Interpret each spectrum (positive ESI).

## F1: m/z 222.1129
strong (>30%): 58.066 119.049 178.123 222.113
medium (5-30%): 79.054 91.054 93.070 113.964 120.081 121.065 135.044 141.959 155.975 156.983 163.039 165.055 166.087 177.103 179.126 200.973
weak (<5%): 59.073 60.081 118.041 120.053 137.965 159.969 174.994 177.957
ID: The ion is C12H16NO3+. Confidence 1.00. Elutes at 1.0 min.
Assigned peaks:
- 58.066: C3H8N+ (C9H8O3 lost)
- 60.081: C3H10N+ (C9H6O3 lost)
- 79.054: C6H7+ (C6H9NO3 lost)
- 91.054: C7H7+ (C5H9NO3 lost)
- 93.070: C7H9+ (C5H7NO3 lost)
- 119.049: C8H7O+ (C4H9NO2 lost)
- 120.081: C8H10N+ (C4H6O3 lost)
- 121.065: C8H9O+ (C4H7NO2 lost)
- 135.044: C8H7O2+ (C4H9NO lost)
- 163.039: C9H7O3+ (C3H9N lost)
- 165.055: C9H9O3+ (C3H7N lost)
- 166.087: C9H12NO2+ (C3H4O lost)
- 178.123: C11H16NO+ (CO2 lost)
- 222.113: precursor

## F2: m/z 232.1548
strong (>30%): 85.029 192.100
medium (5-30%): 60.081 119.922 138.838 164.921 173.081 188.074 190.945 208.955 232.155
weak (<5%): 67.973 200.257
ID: CAR 4:0, C11H21NO4, [M+H]+; acylcarnitine by its class-specific fragments. Branching and the place of the chain on the backbone are not determined. Elutes at 0.8 min.
Assigned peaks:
- 60.081: C3H10N+ (C8H12O4 lost)
- 85.029: C4H5O2+ (C7H17NO2 lost)
- 173.081: C8H13O4+ (C3H9N lost)
- 232.155: precursor

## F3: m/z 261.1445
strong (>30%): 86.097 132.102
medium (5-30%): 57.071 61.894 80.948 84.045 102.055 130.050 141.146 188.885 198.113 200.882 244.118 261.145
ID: C11H20N2O5, seen as [M+H]+. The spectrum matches gamma-Glutamylleucine, CC(C)CC(NC(=O)CCC(N)C(=O)O)C(=O)O (MSI level 2). Regioisomers cannot be ruled out by MS2. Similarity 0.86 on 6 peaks. Elutes at 1.0 min.
Assigned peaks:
- 84.045: C4H6NO+ (C7H15NO4 lost)
- 86.097: C5H12N+ (C6H9NO5 lost)
- 102.055: C4H8NO2+ (C7H13NO3 lost)
- 130.050: C5H8NO3+ (C6H13NO2 lost)
- 132.102: C6H14NO2+ (C5H7NO3 lost)
- 198.113: C10H16NO3+ (CH5NO2 lost)
- 244.118: C11H18NO5+ (NH3 lost)
- 261.145: precursor

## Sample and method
Organism or sample type: Homo sapiens
Mass spectrometer: Q Exactive
Sample metadata: material: serum
Dataset: U19 T1000 Serum Untargeted Metabolomics
Keywords: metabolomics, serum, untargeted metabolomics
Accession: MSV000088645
